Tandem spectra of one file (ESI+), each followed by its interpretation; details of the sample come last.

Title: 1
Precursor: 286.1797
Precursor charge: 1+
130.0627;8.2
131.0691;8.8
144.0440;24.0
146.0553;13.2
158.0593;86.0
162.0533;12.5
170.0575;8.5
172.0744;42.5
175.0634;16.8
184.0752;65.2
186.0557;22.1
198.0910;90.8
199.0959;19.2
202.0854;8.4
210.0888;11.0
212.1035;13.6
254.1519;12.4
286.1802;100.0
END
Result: Formula C18H23NO2 ([M+H]+), rings plus double bonds: 8. No structure assigned. tR 344 s.
Annotated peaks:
144.0440: C9H6NO+
158.0593: C10H8NO+
162.0533: C9H8NO2+
172.0744: C11H10NO+
175.0634: C10H9NO2+•
184.0752: C12H10NO+
198.0910: C13H12NO+
202.0854: C12H12NO2+
254.1519: C17H20NO+
286.1802: C18H24NO2+ (precursor)

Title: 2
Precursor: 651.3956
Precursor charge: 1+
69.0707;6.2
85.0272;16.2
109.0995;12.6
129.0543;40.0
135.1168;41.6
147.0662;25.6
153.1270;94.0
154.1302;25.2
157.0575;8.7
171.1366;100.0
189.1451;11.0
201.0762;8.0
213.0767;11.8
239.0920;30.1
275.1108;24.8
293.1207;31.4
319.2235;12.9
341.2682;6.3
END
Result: Ion C32H59O13+, likely [M+H]+ of C32H58O13; structure open. Confidence 0.94. tR 407 s.
Annotated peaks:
69.0707: C5H9+
85.0272: C4H5O2+
129.0543: C6H9O3+
135.1168: C10H15+
153.1270: C10H17O+
171.1366: C10H19O2+
201.0762: C9H13O5+
239.0920: C12H15O5+
275.1108: C12H19O7+
293.1207: C12H21O8+
319.2235: C20H31O3+
341.2682: C20H37O4+
Possible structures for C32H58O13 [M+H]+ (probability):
Rha-Rha-C10-C10, CCCCCCCC(CC(=O)O)OC(=O)CC(CCCCCCC)OC1OC(C)C(O)C(O)C1OC1OC(C)C(O)C(O)C1O, p=0.49
CCCCCCCC(CC(=O)O)OC(=O)CC(CCCCCCC)OC1OC(C)C(O)C(OC2OC(C)C(O)C(O)C2O)C1O, p=0.10
other, p=0.41

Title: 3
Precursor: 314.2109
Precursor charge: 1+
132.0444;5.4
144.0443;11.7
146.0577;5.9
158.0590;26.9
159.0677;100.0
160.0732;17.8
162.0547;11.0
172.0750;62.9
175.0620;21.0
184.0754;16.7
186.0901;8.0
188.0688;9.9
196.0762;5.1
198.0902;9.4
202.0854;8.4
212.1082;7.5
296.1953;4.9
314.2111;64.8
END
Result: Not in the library, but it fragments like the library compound (CCCCCC=CCc1c(C)c(O)c2ccccc2[n+]1[O-]) offset by +28.0313 = +C2H4. (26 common, 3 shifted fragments) Likely C20H27NO2, observed as [M+H]+. Treat the relationship as a lead only. tR 384 s.
Annotated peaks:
132.0444: C8H6NO+
144.0443: C9H6NO+
158.0590: C10H8NO+
159.0677: C10H9NO+•
162.0547: C9H8NO2+
172.0750: C11H10NO+
175.0620: C10H9NO2+•
184.0754: C12H10NO+
186.0901: C12H12NO+
188.0688: C11H10NO2+
198.0902: C13H12NO+
202.0854: C12H12NO2+
314.2111: C20H28NO2+ (precursor)

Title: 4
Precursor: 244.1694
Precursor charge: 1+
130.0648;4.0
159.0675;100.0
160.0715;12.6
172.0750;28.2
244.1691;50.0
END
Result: C16H21NO, seen as [M+H]+; assigned to HHQ, CCCCCCCc1cc(=O)c2ccccc2[nH]1. Confidence 1.00. tR 307 s.
Annotated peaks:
130.0648: C9H8N+
159.0675: C10H9NO+•
172.0750: C11H10NO+ from *CCc1cc(=O)c2ccccc2[nH]1
244.1691: C16H22NO+ (precursor)
Possible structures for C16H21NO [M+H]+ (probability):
HHQ, CCCCCCCc1cc(=O)c2ccccc2[nH]1, p=1.00
other, p=0.00

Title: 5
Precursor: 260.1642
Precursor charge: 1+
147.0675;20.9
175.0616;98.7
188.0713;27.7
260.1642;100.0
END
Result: 2-heptyl-3-hydroxy-4(1H)-Quinolone, C16H21NO2, [M+H]+, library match (level 2). SMILES C(CCCC)CCc1[nH]c2ccccc2c(=O)c1O. tR 512 s.
Annotated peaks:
147.0675: C9H9NO+•
175.0616: C10H9NO2+•
188.0713: C11H10NO2+ from *CCc1[nH]c2ccccc2c(=O)c1O
260.1642: C16H22NO2+ (precursor)

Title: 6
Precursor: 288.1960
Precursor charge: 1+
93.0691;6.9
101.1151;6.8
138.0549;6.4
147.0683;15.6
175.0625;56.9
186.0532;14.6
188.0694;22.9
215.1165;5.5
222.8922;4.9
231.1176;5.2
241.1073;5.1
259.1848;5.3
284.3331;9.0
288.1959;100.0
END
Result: Ion formula C18H26NO2+; adduct and structure open. Confidence 0.97. tR 538 s.
Annotated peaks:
93.0691: C7H9+
138.0549: C7H8NO2+
147.0683: C9H9NO+•
175.0625: C10H9NO2+•
188.0694: C11H10NO2+
288.1959: C18H26NO2+ (precursor)

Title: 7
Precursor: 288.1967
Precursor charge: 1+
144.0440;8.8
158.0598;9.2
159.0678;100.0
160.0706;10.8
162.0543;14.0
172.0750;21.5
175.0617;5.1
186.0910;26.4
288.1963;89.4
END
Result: Ion formula C18H26NO2+; adduct and structure open. Confidence 1.00. tR 362 s.
Annotated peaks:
144.0440: C9H6NO+
158.0598: C10H8NO+
159.0678: C10H9NO+•
162.0543: C9H8NO2+
172.0750: C11H10NO+
186.0910: C12H12NO+
288.1963: C18H26NO2+ (precursor)

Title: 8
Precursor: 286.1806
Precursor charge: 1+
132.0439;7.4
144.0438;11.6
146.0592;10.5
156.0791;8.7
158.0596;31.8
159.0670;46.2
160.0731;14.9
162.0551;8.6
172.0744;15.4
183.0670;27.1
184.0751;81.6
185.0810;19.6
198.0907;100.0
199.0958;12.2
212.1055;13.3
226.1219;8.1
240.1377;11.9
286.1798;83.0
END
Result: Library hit: CCCCCC=CCc1c(C)c(O)c2ccccc2[n+]1[O-]; C18H23NO2; [M+H]+. tR 348 s.
Annotated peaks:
132.0439: C8H6NO+
144.0438: C9H6NO+
146.0592: C9H8NO+
156.0791: C11H10N+
158.0596: C10H8NO+
159.0670: C10H9NO+•
162.0551: C9H8NO2+
172.0744: C11H10NO+
183.0670: C12H9NO+•
184.0751: C12H10NO+
198.0907: C13H12NO+
212.1055: C14H14NO+
226.1219: C15H16NO+
240.1377: C16H18NO+
286.1798: C18H24NO2+ (precursor)

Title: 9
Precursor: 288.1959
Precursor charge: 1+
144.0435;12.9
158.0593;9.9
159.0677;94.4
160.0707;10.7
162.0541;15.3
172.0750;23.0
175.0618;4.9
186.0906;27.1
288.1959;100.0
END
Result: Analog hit: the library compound | CCCCCCCCCc1c(C)c(O)c2ccccc2[n+]1[O-] | [M+H]+ | delta -14.0157 | -CH2. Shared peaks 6, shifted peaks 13. Formula C18H25NO2, [M+H]+. Likely change: one CH2 fewer (demethylated form or lower homolog). The link is tentative. tR 360 s.
Annotated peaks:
144.0435: C9H6NO+
158.0593: C10H8NO+
159.0677: C10H9NO+•
162.0541: C9H8NO2+
172.0750: C11H10NO+
186.0906: C12H12NO+
288.1959: C18H26NO2+ (precursor)

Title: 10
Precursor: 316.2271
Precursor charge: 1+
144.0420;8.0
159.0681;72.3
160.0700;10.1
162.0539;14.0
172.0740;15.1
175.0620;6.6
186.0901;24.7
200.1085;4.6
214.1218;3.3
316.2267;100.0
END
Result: Ion C20H30NO2+, likely [M+H]+ of C20H29NO2; structure open. Class: Quinolines and derivatives. Confidence 0.98. tR 415 s.
Annotated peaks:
159.0681: C10H9NO+•
162.0539: C9H8NO2+
172.0740: C11H10NO+
186.0901: C12H12NO+
214.1218: C14H16NO+
316.2267: C20H30NO2+ (precursor)
Possible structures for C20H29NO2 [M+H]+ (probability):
CCCCCCCCCCCc1cc(O)c2ccccc2[n+]1[O-] (in silico), p=0.13
other, p=0.87

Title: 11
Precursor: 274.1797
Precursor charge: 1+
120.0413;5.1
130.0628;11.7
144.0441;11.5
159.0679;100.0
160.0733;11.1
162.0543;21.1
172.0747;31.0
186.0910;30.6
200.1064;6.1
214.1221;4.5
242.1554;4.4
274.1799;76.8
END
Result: Ion C17H24NO2+, likely [M+H]+ of C17H23NO2; structure open. Confidence 0.97. tR 331 s.
Annotated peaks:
144.0441: C9H6NO+
159.0679: C10H9NO+•
162.0543: C9H8NO2+
172.0747: C11H10NO+
186.0910: C12H12NO+
200.1064: C13H14NO+
214.1221: C14H16NO+
274.1799: C17H24NO2+ (precursor)
Possible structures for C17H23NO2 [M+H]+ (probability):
2-n-octyl-4-hydroxyquinoline N-oxide, CCCCCCCCc1cc(O)c2ccccc2[n+]1[O-], p=0.48
2-heptyl-1-methoxy-4(1H)-quinolinone, CCCCCCCc1cc(=O)c2ccccc2n1OC, p=0.05
other, p=0.47

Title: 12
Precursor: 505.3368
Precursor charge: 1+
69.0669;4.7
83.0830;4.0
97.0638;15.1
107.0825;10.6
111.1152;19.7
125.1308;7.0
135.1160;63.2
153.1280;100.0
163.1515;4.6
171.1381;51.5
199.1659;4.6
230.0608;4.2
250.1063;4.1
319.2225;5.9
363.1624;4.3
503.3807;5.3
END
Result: [M+H]+ of C26H48O9. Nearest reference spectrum Rha-C10-C10, C(CCCCCCC)(CC(=O)O)OC(=O)CC(CCCCCCC)OC1OC(C)C(O)C(O)C1O; the fit is partial, so an isomer is as likely. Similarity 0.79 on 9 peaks. tR 441 s.
Annotated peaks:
97.0638: C6H9O+
125.1308: C9H17+
135.1160: C10H15+
153.1280: C10H17O+
171.1381: C10H19O2+

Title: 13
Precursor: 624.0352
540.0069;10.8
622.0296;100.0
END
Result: No annotation. tR 480 s.

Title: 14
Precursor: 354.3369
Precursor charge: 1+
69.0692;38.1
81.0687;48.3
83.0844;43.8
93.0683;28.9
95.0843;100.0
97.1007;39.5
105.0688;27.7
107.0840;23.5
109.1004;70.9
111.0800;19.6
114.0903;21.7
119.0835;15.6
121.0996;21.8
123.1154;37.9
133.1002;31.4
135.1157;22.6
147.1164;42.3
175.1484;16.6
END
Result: Ion C22H44NO2+, likely [M+H]+ of C22H43NO2; structure open. Confidence 0.73. tR 527 s.
Annotated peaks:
69.0692: C5H9+
81.0687: C6H9+
83.0844: C6H11+
95.0843: C7H11+
97.1007: C7H13+
105.0688: C8H9+
107.0840: C8H11+
109.1004: C8H13+
111.0800: C7H11O+
114.0903: C6H12NO+
121.0996: C9H13+
123.1154: C9H15+
133.1002: C10H13+
135.1157: C10H15+
147.1164: C11H15+
175.1484: C13H19+

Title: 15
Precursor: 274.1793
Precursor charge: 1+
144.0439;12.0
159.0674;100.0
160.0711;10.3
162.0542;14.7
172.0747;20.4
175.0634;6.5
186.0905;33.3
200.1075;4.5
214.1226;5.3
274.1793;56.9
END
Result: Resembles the [M+H]+ spectrum of 2-Nonylquinolin-4(1h)-One (CCCCCCCCCc1cc(=O)c2ccccc2[nH]1, m/z 272.2009); the precursor differs by +O -CH2. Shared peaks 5, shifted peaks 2. Formula C17H23NO2, [M+H]+. The link is tentative. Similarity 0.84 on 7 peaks. tR 335 s.
Annotated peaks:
159.0674: C10H9NO+•
162.0542: C9H8NO2+
172.0747: C11H10NO+
186.0905: C12H12NO+
214.1226: C14H16NO+
274.1793: C17H24NO2+ (precursor)

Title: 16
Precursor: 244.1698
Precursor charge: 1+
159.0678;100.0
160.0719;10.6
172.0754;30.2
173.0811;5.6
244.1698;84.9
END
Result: C16H21NO, seen as [M+H]+; assigned to HHQ, CCCCCCCc1cc(=O)c2ccccc2[nH]1. Class: Quinolines and derivatives. Confidence 1.00. tR 306 s.
Annotated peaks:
159.0678: C10H9NO+•
172.0754: C11H10NO+ from *CCc1cc(=O)c2ccccc2[nH]1
244.1698: C16H22NO+ (precursor)
Possible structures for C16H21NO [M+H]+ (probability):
HHQ, CCCCCCCc1cc(=O)c2ccccc2[nH]1, p=1.00
other, p=0.00

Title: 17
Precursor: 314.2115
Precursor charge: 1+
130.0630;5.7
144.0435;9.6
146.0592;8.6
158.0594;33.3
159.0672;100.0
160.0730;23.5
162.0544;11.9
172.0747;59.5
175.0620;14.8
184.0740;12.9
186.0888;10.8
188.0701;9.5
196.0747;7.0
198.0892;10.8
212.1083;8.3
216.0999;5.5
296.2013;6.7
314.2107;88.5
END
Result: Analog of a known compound (CCCCCC=CCc1c(C)c(O)c2ccccc2[n+]1[O-]); mass difference +28.0313, +C2H4. (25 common, 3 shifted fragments) Formula C20H27NO2, [M+H]+. Treat the relationship as a lead only. tR 382 s.
Annotated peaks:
144.0435: C9H6NO+
146.0592: C9H8NO+
158.0594: C10H8NO+
159.0672: C10H9NO+•
162.0544: C9H8NO2+
172.0747: C11H10NO+
175.0620: C10H9NO2+•
184.0740: C12H10NO+
188.0701: C11H10NO2+
198.0892: C13H12NO+
216.0999: C13H14NO2+
296.2013: C20H26NO+
314.2107: C20H28NO2+ (precursor)

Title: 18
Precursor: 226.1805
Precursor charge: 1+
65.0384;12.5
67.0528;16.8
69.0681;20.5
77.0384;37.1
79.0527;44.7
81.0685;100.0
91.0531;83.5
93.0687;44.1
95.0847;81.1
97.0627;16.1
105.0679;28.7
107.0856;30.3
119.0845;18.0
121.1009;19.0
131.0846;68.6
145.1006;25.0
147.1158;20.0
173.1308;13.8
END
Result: Ion formula C13H24NO2+; adduct and structure open. Confidence 0.99. tR 544 s.
Annotated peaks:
65.0384: C5H5+
77.0384: C6H5+
81.0685: C6H9+
91.0531: C7H7+
93.0687: C7H9+
95.0847: C7H11+
107.0856: C8H11+
119.0845: C9H11+
121.1009: C9H13+
131.0846: C10H11+
145.1006: C11H13+
147.1158: C11H15+
173.1308: C13H17+

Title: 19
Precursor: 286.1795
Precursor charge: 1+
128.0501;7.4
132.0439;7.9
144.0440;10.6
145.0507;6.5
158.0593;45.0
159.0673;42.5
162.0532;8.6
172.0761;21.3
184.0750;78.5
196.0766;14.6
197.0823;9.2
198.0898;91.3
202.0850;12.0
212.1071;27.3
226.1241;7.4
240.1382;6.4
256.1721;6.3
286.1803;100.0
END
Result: Level 3: C18H23NO2 | [M+H]+ | CCCCCC=CCc1c(C)c(O)c2ccccc2[n+]1[O-] or isomer. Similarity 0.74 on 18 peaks. tR 346 s.
Annotated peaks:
128.0501: C9H6N+
132.0439: C8H6NO+
144.0440: C9H6NO+
158.0593: C10H8NO+
159.0673: C10H9NO+•
162.0532: C9H8NO2+
172.0761: C11H10NO+
184.0750: C12H10NO+
197.0823: C13H11NO+•
198.0898: C13H12NO+
202.0850: C12H12NO2+
212.1071: C14H14NO+
240.1382: C16H18NO+
286.1803: C18H24NO2+ (precursor)

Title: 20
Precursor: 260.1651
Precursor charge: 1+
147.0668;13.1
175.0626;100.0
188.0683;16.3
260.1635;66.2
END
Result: Putatively 2-heptyl-3-hydroxy-4(1H)-Quinolone (C16H21NO2, [M+H]+): C(CC)CCCCc1[nH]c2ccccc2c(=O)c1O. tR 514 s.
Annotated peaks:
147.0668: C9H9NO+•
175.0626: C10H9NO2+•
260.1635: C16H22NO2+ (precursor)

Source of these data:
Species: Pseudomonas aeruginosa
Acquired on: impact
This injection: medium: SCFM1; time: 72 h; strain: PAO1
Project: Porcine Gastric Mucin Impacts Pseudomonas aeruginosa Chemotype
